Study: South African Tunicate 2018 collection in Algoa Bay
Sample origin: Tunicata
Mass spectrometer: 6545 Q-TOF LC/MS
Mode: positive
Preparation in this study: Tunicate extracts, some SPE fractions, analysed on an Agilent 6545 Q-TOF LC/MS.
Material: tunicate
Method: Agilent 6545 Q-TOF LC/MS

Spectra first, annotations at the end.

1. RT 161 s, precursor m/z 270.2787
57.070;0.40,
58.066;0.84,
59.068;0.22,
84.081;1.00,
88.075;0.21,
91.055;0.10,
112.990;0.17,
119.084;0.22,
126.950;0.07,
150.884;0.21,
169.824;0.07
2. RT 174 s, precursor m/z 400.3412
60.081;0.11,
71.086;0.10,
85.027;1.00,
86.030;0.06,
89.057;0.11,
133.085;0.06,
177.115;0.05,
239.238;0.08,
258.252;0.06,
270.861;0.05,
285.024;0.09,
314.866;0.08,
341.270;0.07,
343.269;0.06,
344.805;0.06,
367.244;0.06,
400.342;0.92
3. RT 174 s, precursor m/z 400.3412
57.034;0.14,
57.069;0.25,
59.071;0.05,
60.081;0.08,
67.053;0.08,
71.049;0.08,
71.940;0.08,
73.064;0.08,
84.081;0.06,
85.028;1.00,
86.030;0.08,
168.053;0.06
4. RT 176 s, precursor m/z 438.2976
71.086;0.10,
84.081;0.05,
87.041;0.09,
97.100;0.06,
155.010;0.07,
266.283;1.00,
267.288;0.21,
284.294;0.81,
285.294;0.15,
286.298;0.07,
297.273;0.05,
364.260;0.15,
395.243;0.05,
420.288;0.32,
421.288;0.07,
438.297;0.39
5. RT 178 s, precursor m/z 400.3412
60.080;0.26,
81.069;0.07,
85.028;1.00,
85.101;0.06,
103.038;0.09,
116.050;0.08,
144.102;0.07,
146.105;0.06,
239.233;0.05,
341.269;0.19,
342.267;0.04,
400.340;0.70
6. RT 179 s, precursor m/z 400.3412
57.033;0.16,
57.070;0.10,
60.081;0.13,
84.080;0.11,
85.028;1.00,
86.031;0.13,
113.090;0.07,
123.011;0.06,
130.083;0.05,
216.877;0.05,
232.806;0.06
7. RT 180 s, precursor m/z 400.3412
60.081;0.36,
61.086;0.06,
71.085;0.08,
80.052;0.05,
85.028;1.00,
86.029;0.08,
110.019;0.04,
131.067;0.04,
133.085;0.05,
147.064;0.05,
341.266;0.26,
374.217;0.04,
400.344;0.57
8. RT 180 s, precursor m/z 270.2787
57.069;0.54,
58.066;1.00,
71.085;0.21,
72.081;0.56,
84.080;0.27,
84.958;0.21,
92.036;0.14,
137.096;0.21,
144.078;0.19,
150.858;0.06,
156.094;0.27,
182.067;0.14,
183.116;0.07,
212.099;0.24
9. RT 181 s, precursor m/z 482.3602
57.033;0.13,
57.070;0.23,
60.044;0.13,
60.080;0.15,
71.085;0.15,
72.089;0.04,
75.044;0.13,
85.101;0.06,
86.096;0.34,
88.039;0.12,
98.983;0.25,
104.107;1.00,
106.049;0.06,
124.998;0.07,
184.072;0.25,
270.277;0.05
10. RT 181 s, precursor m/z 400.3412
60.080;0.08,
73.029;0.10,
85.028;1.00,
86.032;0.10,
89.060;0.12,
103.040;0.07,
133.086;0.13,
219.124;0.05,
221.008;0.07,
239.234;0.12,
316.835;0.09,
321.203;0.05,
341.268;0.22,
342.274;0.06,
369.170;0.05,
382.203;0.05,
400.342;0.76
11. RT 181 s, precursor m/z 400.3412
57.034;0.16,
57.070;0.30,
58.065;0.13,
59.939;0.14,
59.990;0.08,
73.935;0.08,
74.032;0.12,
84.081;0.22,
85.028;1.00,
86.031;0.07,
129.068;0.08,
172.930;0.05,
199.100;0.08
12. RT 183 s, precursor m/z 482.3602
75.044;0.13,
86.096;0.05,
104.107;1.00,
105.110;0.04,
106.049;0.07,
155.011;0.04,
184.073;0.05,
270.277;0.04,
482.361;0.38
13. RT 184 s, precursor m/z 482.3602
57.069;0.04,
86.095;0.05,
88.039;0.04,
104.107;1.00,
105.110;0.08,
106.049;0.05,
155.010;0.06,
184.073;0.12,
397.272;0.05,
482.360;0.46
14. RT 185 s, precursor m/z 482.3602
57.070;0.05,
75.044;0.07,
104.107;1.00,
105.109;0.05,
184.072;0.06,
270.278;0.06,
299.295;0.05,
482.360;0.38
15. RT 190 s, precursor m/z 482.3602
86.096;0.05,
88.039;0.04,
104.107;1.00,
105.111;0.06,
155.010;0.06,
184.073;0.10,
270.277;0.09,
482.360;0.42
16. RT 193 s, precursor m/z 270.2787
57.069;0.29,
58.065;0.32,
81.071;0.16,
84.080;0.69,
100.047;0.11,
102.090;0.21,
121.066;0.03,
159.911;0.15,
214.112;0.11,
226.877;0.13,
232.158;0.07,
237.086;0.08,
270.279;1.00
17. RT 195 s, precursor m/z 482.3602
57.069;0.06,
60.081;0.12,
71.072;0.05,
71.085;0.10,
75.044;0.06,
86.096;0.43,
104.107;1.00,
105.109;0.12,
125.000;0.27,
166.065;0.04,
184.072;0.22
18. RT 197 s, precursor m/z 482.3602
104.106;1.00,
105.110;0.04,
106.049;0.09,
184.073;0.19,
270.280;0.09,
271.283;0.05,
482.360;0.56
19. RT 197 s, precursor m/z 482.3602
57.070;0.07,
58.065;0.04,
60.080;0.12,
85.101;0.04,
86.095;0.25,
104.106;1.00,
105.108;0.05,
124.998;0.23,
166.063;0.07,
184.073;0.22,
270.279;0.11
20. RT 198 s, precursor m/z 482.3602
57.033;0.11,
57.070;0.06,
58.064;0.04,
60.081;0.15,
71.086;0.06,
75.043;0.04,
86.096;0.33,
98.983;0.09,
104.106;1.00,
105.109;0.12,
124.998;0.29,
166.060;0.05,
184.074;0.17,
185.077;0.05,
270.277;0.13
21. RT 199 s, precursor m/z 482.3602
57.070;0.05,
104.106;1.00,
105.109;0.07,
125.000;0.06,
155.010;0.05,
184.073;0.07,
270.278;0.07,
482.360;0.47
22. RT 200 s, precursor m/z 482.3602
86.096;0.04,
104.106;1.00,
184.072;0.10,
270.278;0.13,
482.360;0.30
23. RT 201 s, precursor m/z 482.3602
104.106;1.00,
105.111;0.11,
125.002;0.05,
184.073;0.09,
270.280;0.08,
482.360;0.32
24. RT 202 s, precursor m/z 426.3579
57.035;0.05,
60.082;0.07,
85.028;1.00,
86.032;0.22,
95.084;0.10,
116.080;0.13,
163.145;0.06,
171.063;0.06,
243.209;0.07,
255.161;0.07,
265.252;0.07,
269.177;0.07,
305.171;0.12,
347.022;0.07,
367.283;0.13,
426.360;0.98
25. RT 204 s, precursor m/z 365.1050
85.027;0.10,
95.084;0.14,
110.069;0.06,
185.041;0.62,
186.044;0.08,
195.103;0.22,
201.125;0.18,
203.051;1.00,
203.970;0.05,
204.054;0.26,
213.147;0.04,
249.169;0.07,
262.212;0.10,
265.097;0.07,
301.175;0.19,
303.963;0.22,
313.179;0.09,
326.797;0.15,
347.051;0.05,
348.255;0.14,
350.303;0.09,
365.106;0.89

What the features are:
1 (270.2787): The ion is C17H36NO+.
Fragment ions: 57.070 C4H9+; 58.066 C3H8N+; 84.081 C5H10N+ (C12H26O lost); 88.075 C4H10NO+ (C13H26 lost)
2 (400.3412): Fragments are those of a acylcarnitine. Mass fits CAR 16:0, C23H45NO4, as [M+H]+.
Fragment ions: 60.081 C3H10N+; 71.086 C5H11+; 85.027 C4H5O2+; 239.238 C16H31O+ (C7H15NO3 lost); 341.270 C20H37O4+ (C3H9N lost); 400.342 C23H46NO4+ (precursor)
3 (400.3412): The ion is C23H46NO4+. Class: Fatty Acyls.
Fragment ions: 57.034 C3H5O+; 57.069 C4H9+; 60.081 C3H10N+; 71.049 C4H7O+; 73.064 C4H9O+; 84.081 C5H10N+; 85.028 C4H5O2+
4 (438.2976): C21H44NO6P, [M+H]+: LPE O-16:1 or an isomer (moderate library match). (ether lysophosphatidylethanolamine).
Fragment ions: 84.081 C5H10N+; 155.010 C3H8O5P+; 266.283 C18H36N+ (C3H9O6P lost); 284.294 C18H38NO+ (C3H7O5P lost); 364.260 C18H39NO4P+ (C3H6O2 lost); 420.288 C21H43NO5P+ (H2O lost); 438.297 C21H45NO6P+ (precursor)
5 (400.3412): acylcarnitine; CAR 16:0; C23H45NO4; [M+H]+.
Fragment ions: 60.080 C3H10N+; 81.069 C6H9+; 85.028 C4H5O2+; 85.101 C6H13+; 116.050 C8H6N+; 144.102 C7H14NO2+; 341.269 C20H37O4+ (C3H9N lost); 400.340 C23H46NO4+ (precursor)
6 (400.3412): The ion is C23H46NO4+. Class: Fatty Acyls.
Fragment ions: 57.033 C3H5O+; 57.070 C4H9+; 60.081 C3H10N+; 84.080 C5H10N+; 85.028 C4H5O2+
7 (400.3412): Lipid: CAR 16:0 (C23H45NO4, [M+H]+). Branching and the place of the chain on the backbone are not determined.
Fragment ions: 60.081 C3H10N+; 71.085 C5H11+; 85.028 C4H5O2+; 147.064 C6H11O4+; 400.344 C23H46NO4+ (precursor)
8 (270.2787): The ion is C17H36NO+.
Fragment ions: 57.069 C4H9+; 58.066 C3H8N+; 71.085 C5H11+ (C12H25NO lost); 72.081 C4H10N+ (C13H26O lost); 84.080 C5H10N+ (C12H26O lost)
9 (482.3602): [M+H]+ of C24H52NO6P. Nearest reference: LPC O-16:0; the fit is partial. Belongs to ether lysophosphatidylcholine.
Fragment ions: 57.070 C4H9+; 60.080 C3H10N+; 71.085 C5H11+; 75.044 C3H7O2+; 85.101 C6H13+; 86.096 C5H12N+; 104.107 C5H14NO+; 184.072 C5H15NO4P+
10 (400.3412): acylcarnitine; CAR 16:0; C23H45NO4; [M+H]+.
Fragment ions: 60.080 C3H10N+; 73.029 C3H5O2+; 85.028 C4H5O2+; 103.040 C4H7O3+; 341.268 C20H37O4+ (C3H9N lost); 400.342 C23H46NO4+ (precursor)
11 (400.3412): C23H45NO4, [M+H]+: CAR 16:0 or an isomer (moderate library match). Belongs to acylcarnitine.
Fragment ions: 57.034 C3H5O+; 57.070 C4H9+; 58.065 C3H8N+; 84.081 C5H10N+; 85.028 C4H5O2+
12 (482.3602): C24H52NO6P, [M+H]+: LPC O-16:0 or an isomer (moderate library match). Class: ether lysophosphatidylcholine.
Fragment ions: 75.044 C3H7O2+; 86.096 C5H12N+; 104.107 C5H14NO+; 184.073 C5H15NO4P+; 482.361 C24H53NO6P+ (precursor)
13 (482.3602): Tentative: LPC O-16:0 (C24H52NO6P, [M+H]+). Compound class: ether lysophosphatidylcholine.
Fragment ions: 57.069 C4H9+; 104.107 C5H14NO+; 184.073 C5H15NO4P+; 482.360 C24H53NO6P+ (precursor)
14 (482.3602): [M+H]+ of LPC O-16:0, C24H52NO6P; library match, given at the level the spectrum supports. Could also be PC O-16:0. Belongs to ether lysophosphatidylcholine.
Fragment ions: 57.070 C4H9+; 75.044 C3H7O2+; 104.107 C5H14NO+; 184.072 C5H15NO4P+; 482.360 C24H53NO6P+ (precursor)
15 (482.3602): LPC O-16:0, C24H52NO6P, [M+H]+ (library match). Class: ether lysophosphatidylcholine.
Fragment ions: 86.096 C5H12N+; 104.107 C5H14NO+; 184.073 C5H15NO4P+; 482.360 C24H53NO6P+ (precursor)
16 (270.2787): The ion is C17H36NO+.
Fragment ions: 57.069 C4H9+; 58.065 C3H8N+; 81.071 C6H9+ (C11H27NO lost); 84.080 C5H10N+ (C12H26O lost); 102.090 C5H12NO+ (C12H24 lost); 270.279 C17H36NO+ (precursor)
17 (482.3602): LPC O-16:0, C24H52NO6P, [M+H]+ (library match). Compound class: ether lysophosphatidylcholine.
Fragment ions: 57.069 C4H9+; 60.081 C3H10N+; 71.085 C5H11+; 75.044 C3H7O2+; 86.096 C5H12N+; 104.107 C5H14NO+; 125.000 C2H6O4P+; 184.072 C5H15NO4P+
18 (482.3602): C24H52NO6P, [M+H]+: LPC O-16:0 or an isomer (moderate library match). Branching and the place of the chain on the backbone are not determined. Compound class: ether lysophosphatidylcholine.
Fragment ions: 104.106 C5H14NO+; 184.073 C5H15NO4P+; 482.360 C24H53NO6P+ (precursor)
19 (482.3602): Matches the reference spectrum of LPC O-16:0: C24H52NO6P, ion [M+H]+. Class: ether lysophosphatidylcholine.
Fragment ions: 57.070 C4H9+; 60.080 C3H10N+; 85.101 C6H13+; 86.095 C5H12N+; 104.106 C5H14NO+; 184.073 C5H15NO4P+
20 (482.3602): C24H52NO6P, [M+H]+: LPC O-16:0 or an isomer (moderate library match). Class: ether lysophosphatidylcholine.
Fragment ions: 57.070 C4H9+; 60.081 C3H10N+; 71.086 C5H11+; 75.043 C3H7O2+; 86.096 C5H12N+; 104.106 C5H14NO+; 184.074 C5H15NO4P+
21 (482.3602): Tentative: LPC O-16:0 (C24H52NO6P, [M+H]+). The isomer PC O-16:0 fits about as well. Class: ether lysophosphatidylcholine.
Fragment ions: 57.070 C4H9+; 104.106 C5H14NO+; 125.000 C2H6O4P+; 184.073 C5H15NO4P+; 482.360 C24H53NO6P+ (precursor)
22 (482.3602): C24H52NO6P, seen as [M+H]+: LPC O-16:0. Compound class: ether lysophosphatidylcholine.
Fragment ions: 86.096 C5H12N+; 104.106 C5H14NO+; 184.072 C5H15NO4P+; 482.360 C24H53NO6P+ (precursor)
23 (482.3602): [M+H]+ of C24H52NO6P. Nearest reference: LPC O-16:0; the fit is partial. The spectrum does not separate it from PC O-16:0. Belongs to ether lysophosphatidylcholine.
Fragment ions: 104.106 C5H14NO+; 184.073 C5H15NO4P+; 482.360 C24H53NO6P+ (precursor)
24 (426.3579): Level 3: CAR 18:1 | C25H47NO4 | [M+H]+.
Fragment ions: 60.082 C3H10N+; 85.028 C4H5O2+; 265.252 C18H33O+ (C7H15NO3 lost); 367.283 C22H39O4+ (C3H9N lost); 426.360 C25H48NO4+ (precursor)
25 (365.1050): The ion is C12H22NaO11+. (p = 0.99).
Fragment ions: 85.027 C2H6NaO2+; 185.041 C6H10NaO5+ (C6H12O6 lost); 203.051 C6H12NaO6+ (C6H10O5 lost); 365.106 C12H22NaO11+ (precursor)
